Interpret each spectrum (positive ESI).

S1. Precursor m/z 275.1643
{139.0390, 100.0 C7H7O3+ / 275.1645, 67.2 precursor / 83.0492, 26.7 C5H7O+ / 107.0856, 11.4 C8H11+ / 197.1326, 10.7 C15H17+ (loss of C2H6O3) / 235.1693, 9.2 / 243.1381, 8.0 C16H19O2+ (loss of CH4O) / 245.1172, 7.3 C15H17O3+ (loss of C2H6) / 139.0751, 6.9 C8H11O2+ / 219.1017, 6.7 C13H15O3+ (loss of C4H8)}
Assignment: Composition C17H23O3+; not identified further. Confidence 1.00. It comes off at 6.6 min.

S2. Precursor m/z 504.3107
{107.0492, 100.0 C7H7O+ / 504.3113, 69.7 precursor / 218.0812, 53.1 C12H12NO3+ / 133.0648, 33.0 C9H9O+ / 295.2058, 28.8 C21H27O+ / 253.1951, 26.7 C19H25+ / 168.1020, 17.5 C9H14NO2+ / 486.3011, 17.1 C32H40NO3+ (loss of H2O) / 277.1952, 15.4 C21H25+ / 119.0856, 13.8 C9H11+}
Assignment: Tentative composition C32H42NO4+. This ion alone may not settle the call. Confidence 0.77. It comes off at 6.6 min.

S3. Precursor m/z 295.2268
{277.2162, 100.0 C18H29O2+ (loss of H2O) / 179.1431, 76.2 C12H19O+ / 81.0699, 58.6 C6H9+ / 93.0699, 52.7 C7H9+ / 99.0805, 46.1 C6H11O+ / 71.0856, 44.3 C5H11+ / 135.1169, 44.2 / 95.0855, 43.9 C7H11+ / 67.0544, 40.4 C5H7+ / 107.0855, 39.0 C8H11+}
Assignment: Likely formula C18H30O3 ([M+H]+, ion C18H31O3+). Confidence 0.92. It comes off at 6.6 min.

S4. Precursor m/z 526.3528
{107.0491, 100.0 C7H7O+ / 168.1019, 34.4 C9H14NO2+ / 255.1743, 31.2 C18H23O+ / 119.0856, 24.6 C9H11+ / 171.1168, 24.3 C13H15+ / 227.1794, 23.6 C17H23+ / 109.1012, 17.3 C8H13+ / 147.1168, 16.8 / 107.0855, 14.8 C8H11+ / 157.1012, 14.4 C12H13+}
Assignment: Composition C32H48NO5+; not identified further. Confidence 0.98. It comes off at 6.7 min.

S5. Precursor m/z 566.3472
{107.0492, 100.0 C7H7O+ / 168.1020, 30.2 C9H14NO2+ / 133.0649, 21.3 C9H9O+ / 218.0812, 14.0 C12H12NO3+ / 253.1951, 12.5 C19H25+ / 111.0805, 11.4 C7H11O+ / 119.0856, 9.9 C9H11+ / 157.1013, 9.6 C12H13+ / 183.1169, 9.6 C14H15+ / 107.0856, 9.4 C8H11+}
Assignment: Tentative composition C34H48NO6+. Confidence 0.56. It comes off at 6.7 min.

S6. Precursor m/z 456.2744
{107.0492, 100.0 C7H7O+ / 168.1019, 70.1 C9H14NO2+ / 438.2650, 30.4 C27H36NO4+ (loss of H2O) / 173.1326, 26.3 C13H17+ / 177.1640, 19.0 C13H21+ / 177.0884, 15.0 / 133.0648, 12.9 C9H9O+ / 218.0812, 12.7 C12H12NO3+ / 229.1588, 11.6 C16H21O+ / 207.0990, 10.2}
Assignment: Composition C27H38NO5+; not identified further. Confidence 0.98. It comes off at 6.6 min.

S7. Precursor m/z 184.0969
{184.0967, 100.0 precursor / 139.0754, 37.8 C8H11O2+ (loss of CH3NO) / 125.0598, 28.0 C7H9O2+ (loss of C2H5NO) / 167.0703, 23.0 C9H11O3+ (loss of NH3) / 166.0860, 9.5 C9H12NO2+ (loss of H2O) / 157.0861, 4.9 C8H13O3+ (loss of HCN) / 142.0498, 4.8 C6H8NO3+ (loss of C3H6) / 97.0648, 3.8 C6H9O+ (loss of C3H5NO2) / 123.0441, 3.6 C7H7O2+ (loss of C2H7NO) / 121.0648, 3.5 C8H9O+ (loss of CH5NO2)}
Assignment: Likely formula C9H13NO3 ([M+H]+, ion C9H14NO3+). Confidence 0.91. It comes off at 6.6 min.
Possible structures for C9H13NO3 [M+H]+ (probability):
  3-Aipta, CC(=O)C1=C(O)C(C(C)C)NC1=O 0.15
  other 0.85

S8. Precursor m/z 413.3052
{271.2056, 100.0 C19H27O+ / 253.1950, 67.0 C19H25+ / 413.3048, 29.2 precursor / 157.1012, 22.2 C12H13+ / 121.1011, 14.2 / 159.1168, 13.3 C12H15+ / 147.1168, 12.5 / 272.2090, 12.0 / 109.1012, 9.3 C8H13+ / 107.0855, 8.9 C8H11+}
Assignment: Composition C27H41O3+; not identified further. Confidence 0.99. It comes off at 6.6 min.

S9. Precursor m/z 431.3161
{271.2057, 100.0 C19H27O+ / 253.1950, 48.5 C19H25+ / 413.3048, 34.2 / 431.3153, 15.1 precursor / 157.1012, 13.9 C12H13+ / 272.2090, 12.3 / 121.1012, 10.2 / 355.2628, 9.5 / 159.1168, 8.5 C12H15+ / 147.1168, 8.2}
Assignment: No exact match. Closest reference: diosgenin, CC1CCC2(OC1)OC1CC3C4CC=C5CC(O)CCC5(C)C4CCC3(C)C1C2C ([M+H]+ 415.3207), shifted by +15.9949 (+O). So [M+H]+ of C27H42O4. Probably an extra oxygen (hydroxylated or oxidized form); the site is not known. The formula is firmer than the structure. It comes off at 6.6 min.

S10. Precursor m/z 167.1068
{125.0961, 100.0 C8H13O+ (loss of C2H2O) / 167.1066, 43.3 precursor / 107.0855, 32.7 C8H11+ (loss of C2H4O2) / 107.0491, 26.1 C7H7O+ (loss of C3H8O) / 95.0492, 15.5 C6H7O+ (loss of C4H8O) / 123.0805, 12.0 C8H11O+ (loss of C2H4O) / 84.9597, 11.7 / 149.0961, 10.2 C10H13O+ (loss of H2O) / 121.1012, 9.8 / 93.0699, 8.0 C7H9+ (loss of C3H6O2)}
Assignment: Composition C10H15O2+; not identified further. Confidence 1.00. It comes off at 6.7 min.

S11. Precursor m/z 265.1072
{203.1067, 100.0 C13H15O2+ (loss of CH2O3) / 265.1071, 95.4 precursor / 168.0781, 83.0 C9H12O3+• / 139.0390, 82.0 C7H7O3+ / 247.0965, 29.3 C14H15O4+ (loss of H2O) / 83.0491, 20.7 C5H7O+ / 135.0440, 8.5 C8H7O2+ / 219.1014, 8.1 C13H15O3+ (loss of CH2O2) / 191.1066, 8.0 C12H15O2+ (loss of C2H2O3) / 204.1101, 8.0}
Assignment: Composition C14H17O5+; not identified further. Confidence 1.00. It comes off at 6.6 min.

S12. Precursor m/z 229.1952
{229.1951, 100.0 precursor / 173.1325, 20.1 C13H17+ (loss of C4H8) / 119.0856, 19.6 C9H11+ / 109.1012, 12.3 C8H13+ / 159.1169, 10.8 C12H15+ (loss of C5H10) / 133.1012, 9.3 / 161.1325, 8.6 C12H17+ (loss of C5H8) / 107.0855, 8.4 C8H11+ / 123.1168, 8.1 C9H15+ / 121.1012, 7.1}
Assignment: Composition C17H25+; not identified further. Possibly formed in the source. Confidence 0.99. It comes off at 6.7 min.

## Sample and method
Sample origin: Alternaria
Mass spectrometer: Q Exactive
This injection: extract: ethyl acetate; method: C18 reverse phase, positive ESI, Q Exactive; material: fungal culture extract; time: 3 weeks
Study: Chemical and Genetic Fungal Diversity
MassIVE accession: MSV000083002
